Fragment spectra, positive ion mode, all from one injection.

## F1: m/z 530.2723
{"data": {"121.1015": 30, "135.0764": 30, "149.0934": 48, "151.0773": 35, "157.0956": 28, "165.0912": 39, "173.0962": 36, "187.1144": 64, "201.1270": 38, "215.1436": 26, "227.1445": 46, "229.1227": 46, "229.1573": [48, "C16H21O+"], "239.1792": 25, "257.1508": [43, "C17H21O2+"], "257.1927": 67, "267.1754": 95, "285.1855": 158, "295.1660": [62, "C20H23O2+"], "313.1798": 171, "331.1907": 98, "373.2065": 40, "391.2103": [999, "C22H31O6+"], "391.2735": 28, "392.2190": [100, "C25H30NO3+"], "453.2253": [266, "C27H33O6+ (loss of C2H7NO2)"], "454.2279": 33, "513.2935": 31}}
Likely formula C29H36O8 ([M+NH4]+, ion C29H40NO8+). Class: Prenol lipids. (p = 0.96). Retention 4.5 min.

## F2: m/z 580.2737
{"data": {"161.0954": [71, "C11H13O+"], "175.0738": [61, "C11H11O2+"], "187.0742": [52, "C12H11O2+"], "189.0901": [52, "C12H13O2+"], "195.1144": 69, "201.0890": [64, "C13H13O2+"], "211.1108": [50, "C15H15O+"], "223.1103": [80, "C16H15O+"], "227.1050": [75, "C15H15O2+"], "237.1616": [72, "C18H21+"], "247.1469": [67, "C19H19+"], "251.1411": [75, "C18H19O+"], "265.1571": [248, "C19H21O+"], "269.1504": 52, "275.1413": [112, "C20H19O+"], "279.1357": [53, "C19H19O2+"], "283.1676": [166, "C19H23O2+"], "293.1523": [543, "C20H21O2+"], "294.1527": 69, "307.1201": 95, "309.1481": 66, "311.1628": [999, "C20H23O3+"], "312.1680": 97, "325.1410": [81, "C20H21O4+"], "353.1723": [92, "C22H25O4+"], "371.1852": 148, "443.2013": 52, "503.2257": [73, "C27H35O9+ (loss of C2H7NO2)"]}}
Likely formula C29H38O11 ([M+NH4]+, ion C29H42NO11+). (p = 0.96). Retention 4.0 min.

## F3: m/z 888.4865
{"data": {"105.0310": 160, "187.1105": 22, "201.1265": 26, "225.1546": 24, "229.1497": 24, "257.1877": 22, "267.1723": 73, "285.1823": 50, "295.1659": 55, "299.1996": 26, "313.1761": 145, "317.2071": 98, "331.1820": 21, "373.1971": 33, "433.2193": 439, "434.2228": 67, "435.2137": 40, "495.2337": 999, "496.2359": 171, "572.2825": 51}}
Unknown. Retention 6.2 min.

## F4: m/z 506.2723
{"data": {"121.1002": 31, "165.0899": 23, "213.1243": 22, "215.1415": 22, "225.1280": 20, "241.1191": 28, "245.1231": 21, "245.1537": 22, "255.1763": 21, "279.1767": 40, "283.1696": 59, "291.1230": 20, "295.1682": [89, "C20H23O2+"], "301.1786": 35, "311.1628": [57, "C20H23O3+"], "313.1802": 150, "314.1850": 29, "329.1745": 104, "389.1962": [999, "C25H27NO3+•"], "390.2006": 149, "429.2321": 60, "453.3293": 38, "455.3527": 30, "470.3341": 21, "471.3428": 71, "488.3440": 27, "489.3598": 55}}
The ion is C27H40NO8+. (p = 0.96). Retention 5.3 min.

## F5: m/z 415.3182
{"data": {"93.0669": 15, "121.1014": 23, "123.0773": 20, "123.1179": 15, "133.0641": [46, "C9H9O+"], "135.0796": [15, "C9H11O+"], "135.1181": 26, "147.1169": 16, "149.1376": 16, "161.1319": [16, "C12H17+"], "165.1332": 22, "173.1373": 18, "175.1463": [29, "C13H19+"], "177.1396": 15, "189.1633": [26, "C14H21+"], "193.1592": 19, "201.1612": 16, "203.1412": [16, "C14H19O+"], "207.1365": [52, "C13H19O2+"], "221.1557": 22, "241.1937": [15, "C18H25+"], "243.2060": 18, "287.2335": 23, "305.2467": [15, "C20H33O2+"], "379.2984": [54, "C27H39O+ (loss of 2 H2O)"], "397.3076": [224, "C27H41O2+ (loss of H2O)"], "398.3044": 55, "415.3175": [999, "C27H43O3+ (precursor)"]}}
The ion is C27H43O3+. (p = 0.99). Retention 5.5 min.

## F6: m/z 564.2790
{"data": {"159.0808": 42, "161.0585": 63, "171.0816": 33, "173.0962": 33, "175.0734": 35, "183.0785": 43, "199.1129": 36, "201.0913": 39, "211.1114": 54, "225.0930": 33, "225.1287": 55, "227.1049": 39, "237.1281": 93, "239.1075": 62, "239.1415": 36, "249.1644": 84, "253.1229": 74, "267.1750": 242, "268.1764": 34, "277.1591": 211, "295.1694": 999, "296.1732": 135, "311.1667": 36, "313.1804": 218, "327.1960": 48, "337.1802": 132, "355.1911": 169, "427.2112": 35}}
Not annotated. Retention 5.9 min.

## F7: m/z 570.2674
{"data": {"105.0332": [155, "C7H5O+"], "195.1134": 74, "201.0898": [67, "C13H13O2+"], "223.1115": 116, "227.1040": 107, "237.1235": 78, "237.1649": 85, "241.1211": [83, "C16H17O2+"], "247.1485": 125, "251.1044": [67, "C17H15O2+"], "251.1419": [88, "C18H19O+"], "253.1208": [66, "C17H17O2+"], "255.1743": 58, "265.1560": [431, "C19H21O+"], "267.1346": 54, "269.1119": 74, "269.1475": 66, "275.1406": [141, "C20H19O+"], "283.1668": [227, "C19H23O2+"], "293.1510": [999, "C20H21O2+"], "294.1552": 116, "311.1613": [897, "C20H23O3+"], "312.1665": 91, "353.1734": [300, "C22H25O4+"], "371.1805": 290, "413.1948": [58, "C24H29O6+"], "415.1870": 52, "431.2028": [90, "C24H31O7+"]}}
Likely formula C31H36O9 ([M+NH4]+, ion C31H40NO9+). (p = 0.92). Retention 4.3 min.

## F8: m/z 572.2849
{"data": {"105.0325": [454, "C7H5O+"], "177.0887": 63, "187.1093": 72, "197.1301": 60, "201.1261": [75, "C14H17O+"], "213.1261": [73, "C15H17O+"], "215.1403": 74, "225.1246": 101, "225.1627": [77, "C17H21+"], "229.1190": 63, "229.1562": [63, "C16H21O+"], "239.1397": 65, "249.1609": 94, "257.1505": 75, "257.1858": 129, "267.1714": [288, "C19H23O+"], "285.1822": [238, "C19H25O2+"], "295.1647": 229, "311.1605": 80, "312.1631": [123, "C12H26NO8+"], "313.1763": [387, "C20H25O3+"], "331.1870": [95, "C20H27O4+"], "373.1952": 81, "433.2178": [462, "C24H33O7+"], "434.2181": 83, "435.2097": 71, "495.2342": [999, "C29H35O7+ (loss of C2H7NO2)"], "496.2361": 153}}
Likely formula C31H38O9 ([M+NH4]+, ion C31H42NO9+). (p = 0.93). Retention 6.2 min.

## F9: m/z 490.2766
{"data": {"121.0990": 84, "189.1646": 66, "191.1047": [97, "C12H15O2+"], "223.1111": [77, "C16H15O+"], "237.1230": 66, "241.1221": 61, "251.1796": 85, "267.1722": [83, "C19H23O+"], "269.1876": [163, "C19H25O+"], "277.1565": 66, "279.1730": [999, "C20H23O+"], "280.1774": 136, "285.1812": 73, "295.1679": [186, "C20H23O2+"], "297.1836": [354, "C20H25O2+"], "313.1836": 211, "373.2058": [125, "C18H31NO7+•"], "397.3121": 78, "437.3065": 195, "439.3362": 77, "453.3253": 61, "454.3256": 72, "455.3132": 377, "456.3328": 87, "471.3375": 97, "472.3362": 128, "473.3299": 600, "474.3191": 73}}
The ion is C27H40NO7+. (p = 0.97). Retention 4.4 min.

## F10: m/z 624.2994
{"data": {"135.0806": 96, "161.0946": [129, "C11H13O+"], "177.0894": [77, "C11H13O2+"], "187.1100": [91, "C13H15O+"], "197.1314": [81, "C15H17+"], "201.1239": 90, "207.1050": 87, "211.1114": 80, "225.1262": [135, "C16H17O+"], "229.1180": 80, "229.1581": [94, "C16H21O+"], "239.1380": 109, "239.1755": 86, "249.1613": [126, "C19H21+"], "253.1545": 97, "255.1367": [77, "C17H19O2+"], "267.1724": [513, "C19H23O+"], "277.1557": [157, "C20H21O+"], "285.1813": 278, "295.1661": [553, "C20H23O2+"], "313.1767": [605, "C20H25O3+"], "331.1861": 126, "355.1857": 209, "373.1997": [168, "C22H29O5+"], "415.2070": [114, "C24H31O6+"], "475.2281": [999, "C26H35O8+"], "476.2337": 147, "547.2498": [279, "C29H39O10+ (loss of C2H7NO2)"]}}
Likely formula C31H42O12 ([M+NH4]+, ion C31H46NO12+). Class: Prenol lipids. (p = 0.90). Retention 5.6 min.

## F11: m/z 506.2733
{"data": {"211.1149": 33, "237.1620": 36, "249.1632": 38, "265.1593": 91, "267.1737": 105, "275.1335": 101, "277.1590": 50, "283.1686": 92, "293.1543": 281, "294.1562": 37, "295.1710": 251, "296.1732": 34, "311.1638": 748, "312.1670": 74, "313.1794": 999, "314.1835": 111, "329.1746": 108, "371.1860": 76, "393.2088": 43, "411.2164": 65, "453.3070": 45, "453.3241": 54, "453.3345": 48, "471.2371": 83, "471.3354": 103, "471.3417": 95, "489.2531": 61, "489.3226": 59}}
No confident match or formula. Retention 3.6 min.

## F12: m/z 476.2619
{"data": {"249.1644": 30, "253.1211": 30, "267.1727": [72, "C19H23O+"], "277.1569": 49, "285.1837": 33, "295.1684": [189, "C20H23O2+"], "296.1737": 29, "299.1637": 25, "309.1459": 25, "313.1790": [999, "C20H25O3+"], "314.1811": 106, "327.1592": 76, "345.1676": [56, "C20H25O5+"], "423.3206": 33, "441.3354": 77, "457.3662": 25, "458.3353": 24, "458.3698": 42, "459.2368": [44, "C26H35O7+ (loss of NH3)"], "459.3454": 62}}
Likely formula C26H34O7 ([M+NH4]+, ion C26H38NO7+). (p = 0.92). Retention 6.2 min.

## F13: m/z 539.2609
{"data": {"95.0471": 47, "103.0549": 50, "107.0838": [51, "C8H11+"], "109.1002": [75, "C8H13+"], "119.0826": 46, "131.0490": [999, "C9H7O+"], "133.1010": [64, "C10H13+"], "135.0798": [195, "C9H11O+"], "135.1176": 58, "137.0953": [46, "C9H13O+"], "149.0943": [72, "C10H13O+"], "159.1189": 49, "163.0762": 209, "169.0936": 64, "181.0881": 48, "187.1099": [61, "C13H15O+"], "189.1270": [125, "C13H17O+"], "191.1069": 53, "217.1221": 89, "233.1161": [70, "C14H17O3+"], "267.1725": [71, "C19H23O+"], "285.1829": [84, "C19H25O2+"], "295.1714": 105, "313.1771": [304, "C20H25O3+"], "331.1889": [394, "C20H27O4+"], "373.1999": [73, "C22H29O5+"], "461.2310": [95, "C29H33O5+ (loss of C2H6O3)"], "521.2489": [64, "C31H37O7+ (loss of H2O)"]}}
The ion is C31H39O8+. (p = 0.99). Retention 5.6 min.

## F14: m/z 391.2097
{"data": {"133.0998": [42, "C10H13+"], "147.1143": 55, "149.0214": [51, "C8H5O3+"], "155.0711": 50, "161.0952": [56, "C11H13O+"], "169.1010": 33, "171.1136": 29, "175.1069": 60, "187.1097": [43, "C13H15O+"], "199.1108": 27, "203.1429": 85, "211.1451": 30, "225.1221": 35, "227.1415": [51, "C16H19O+"], "229.1575": [100, "C16H21O+"], "239.1394": 37, "245.1532": 48, "255.1371": [65, "C17H19O2+"], "257.1147": 33, "257.1539": 54, "267.1751": 83, "273.1462": 38, "285.1853": 98, "295.1670": [76, "C20H23O2+ (loss of C2H8O4)"], "313.1774": [202, "C20H25O3+ (loss of C2H6O3)"], "331.1888": [999, "C20H27O4+ (loss of C2H4O2)"], "332.1914": 162, "391.2102": [95, "C22H31O6+ (precursor)"]}}
Likely formula C22H30O6 ([M+H]+, ion C22H31O6+). (p = 0.94). Retention 5.5 min.

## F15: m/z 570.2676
{"data": {"105.0330": [319, "C7H5O+"], "137.0948": [44, "C9H13O+"], "171.0817": 51, "175.0739": [52, "C11H11O2+"], "195.1149": [43, "C15H15+"], "197.0987": 45, "201.0874": 65, "209.0922": 52, "211.1119": 51, "223.1108": [78, "C16H15O+"], "227.1060": [51, "C15H15O2+"], "235.1096": [68, "C17H15O+"], "237.1653": 71, "247.1485": 72, "251.1098": [56, "C10H19O7+"], "263.1416": [51, "C19H19O+"], "265.1589": 222, "275.1409": [121, "C20H19O+"], "281.1550": 59, "283.1651": 187, "293.1518": [781, "C20H21O2+"], "294.1542": 133, "311.1634": [999, "C20H23O3+"], "312.1664": 83, "353.1748": 243, "371.1842": [109, "C22H27O5+"], "415.1902": 93, "433.1994": [87, "C27H29O5+"]}}
Likely formula C31H36O9 ([M+NH4]+, ion C31H40NO9+). (p = 0.92). Retention 5.4 min.

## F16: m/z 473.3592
{"data": {"95.0844": [55, "C7H11+"], "107.0842": [52, "C8H11+"], "109.1002": [87, "C8H13+"], "121.0998": 266, "123.1145": 104, "133.1009": [52, "C10H13+"], "147.1179": 74, "149.1312": 62, "161.1309": [48, "C12H17+"], "175.1457": 113, "181.1209": [116, "C11H17O2+"], "187.1461": [59, "C14H19+"], "191.1763": 57, "203.1411": [45, "C14H19O+"], "217.1913": 44, "265.1820": 42, "301.2506": [75, "C21H33O+"], "335.2535": 51, "379.2970": [58, "C27H39O+ (loss of C3H10O3)"], "397.3057": [143, "C27H41O2+ (loss of C3H8O2)"], "421.3413": 42, "437.3392": [224, "C30H45O2+ (loss of 2 H2O)"], "439.3194": [60, "C29H43O3+ (loss of CH6O)"], "439.3567": 46, "455.3475": [651, "C30H47O3+ (loss of H2O)"], "456.3525": 127, "457.3231": 83, "473.3608": [999, "C30H49O4+ (precursor)"]}}
The ion is C30H49O4+. (p = 1.00). Retention 5.5 min.

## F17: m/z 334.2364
{"data": {"81.0698": 22, "95.0855": 37, "137.1313": [124, "C10H17+"], "161.0601": 135, "163.0780": 29, "175.0783": 32, "183.1121": 23, "203.1071": 44, "229.1253": 32, "243.1389": 34, "299.1985": [999, "C20H27O2+ (loss of H2O + NH3)"], "300.2093": 28, "317.2083": 32}}
Likely formula C20H28O3 ([M+NH4]+, ion C20H32NO3+). (p = 0.99). Retention 6.3 min.

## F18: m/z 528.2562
{"data": {"105.0347": 29, "121.1004": 38, "125.0617": 22, "135.0788": 36, "149.0956": [42, "C10H13O+"], "155.0683": 22, "161.0947": 24, "181.0829": 24, "185.1312": 22, "203.1050": 23, "215.1036": 22, "217.1187": 34, "231.1006": 28, "241.1206": 38, "245.1166": 27, "245.1515": 35, "255.1718": 25, "265.1561": 28, "273.1489": 34, "283.1708": 72, "291.1207": 38, "301.1777": [61, "C19H25O3+"], "311.1616": [90, "C20H23O3+"], "329.1703": 166, "389.1936": [999, "C22H29O6+"], "390.1989": 105, "451.2107": 73, "452.2108": 22}}
Likely formula C29H34O8 ([M+NH4]+, ion C29H38NO8+). (p = 0.97). Retention 5.5 min.

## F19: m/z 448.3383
{"data": {"119.0853": [52, "C9H11+"], "135.1173": 61, "147.1160": [51, "C11H15+"], "159.1171": 57, "161.1315": [69, "C12H17+"], "173.1309": [74, "C13H17+"], "185.1344": 59, "187.1454": 62, "189.1675": 52, "191.1031": 78, "191.1450": 111, "203.1451": 66, "207.1734": [214, "C14H23O+"], "267.1693": 62, "277.1573": 57, "285.1854": 60, "295.1651": 169, "313.1782": 96, "377.2838": 58, "395.2927": [466, "C27H39O2+ (loss of 2 H2O + NH3)"], "396.2941": 85, "397.3055": 59, "413.3004": [760, "C27H41O3+ (loss of H2O + NH3)"], "414.3099": [151, "C27H42O3+•"], "430.3018": 94, "431.3147": [999, "C27H43O4+ (loss of NH3)"], "432.3169": 188, "448.3423": [381, "C27H46NO4+ (precursor)"]}}
Likely formula C27H42O4 ([M+NH4]+, ion C27H46NO4+). (p = 0.95). Retention 4.6 min.

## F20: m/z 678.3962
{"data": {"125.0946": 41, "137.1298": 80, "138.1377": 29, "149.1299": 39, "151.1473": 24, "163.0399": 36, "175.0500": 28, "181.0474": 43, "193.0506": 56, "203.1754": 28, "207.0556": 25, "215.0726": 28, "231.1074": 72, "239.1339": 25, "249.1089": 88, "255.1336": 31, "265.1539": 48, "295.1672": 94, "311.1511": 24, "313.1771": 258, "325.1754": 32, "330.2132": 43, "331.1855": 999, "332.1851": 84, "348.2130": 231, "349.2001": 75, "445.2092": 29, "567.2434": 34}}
No confident match or formula. Retention 6.2 min.

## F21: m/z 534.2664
{"data": {"135.0794": 32, "159.0814": 28, "161.0940": 33, "173.0939": 31, "175.0732": 46, "189.0911": 36, "223.1078": 52, "227.1019": 42, "237.1602": 72, "247.1426": 80, "251.1374": 53, "261.1083": 82, "265.1536": 163, "267.1747": 33, "275.1412": [105, "C20H19O+"], "283.1694": 100, "293.1505": [439, "C20H21O2+"], "294.1526": 55, "311.1608": [999, "C20H23O3+"], "312.1675": 94, "313.1781": [56, "C20H25O3+"], "353.1737": [102, "C22H25O4+"], "371.1806": 114, "379.1859": 45, "397.1949": 40, "457.2203": 34, "499.3322": 31, "517.3178": 32}}
Likely formula C28H36O9 ([M+NH4]+, ion C28H40NO9+). (p = 0.94). Retention 5.2 min.

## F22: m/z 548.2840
{"data": {"201.0889": [48, "C13H13O2+"], "213.0894": [51, "C14H13O2+"], "223.1120": 106, "227.1061": [118, "C15H15O2+"], "237.1268": [51, "C17H17O+"], "237.1630": [109, "C18H21+"], "239.1436": 53, "241.1217": [83, "C16H17O2+"], "247.1457": [118, "C19H19+"], "251.1062": 81, "251.1426": 67, "253.1164": 102, "265.1581": [513, "C19H21O+"], "266.1624": 53, "267.1355": [54, "C18H19O2+"], "269.1149": [75, "C17H17O3+"], "269.1525": [72, "C18H21O2+"], "275.1419": [134, "C20H19O+"], "283.1686": [309, "C19H23O2+"], "293.1525": [999, "C20H21O2+"], "294.1567": 117, "311.1631": [961, "C20H23O3+"], "312.1654": 127, "325.1801": 65, "329.1746": 72, "353.1732": [295, "C22H25O4+"], "371.1852": 301, "431.2043": [168, "C24H31O7+"]}}
Likely formula C29H38O9 ([M+NH4]+, ion C29H42NO9+). Class: Prenol lipids. (p = 0.96). Retention 4.0 min.

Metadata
Organism: Euphorbia abdelkuri
Mass spectrometer: maXis
This injection: setting: botanical garden greenhouse; material: whole plant, pooled specimens; extract: ethyl acetate then acetonitrile; method: LC-MS/MS reverse phase C18, ESI positive, qTOF maXis II
Data set: Metabolomic profiles of 43 Euphorbia species
Tags: Euphorbia, LC-MS
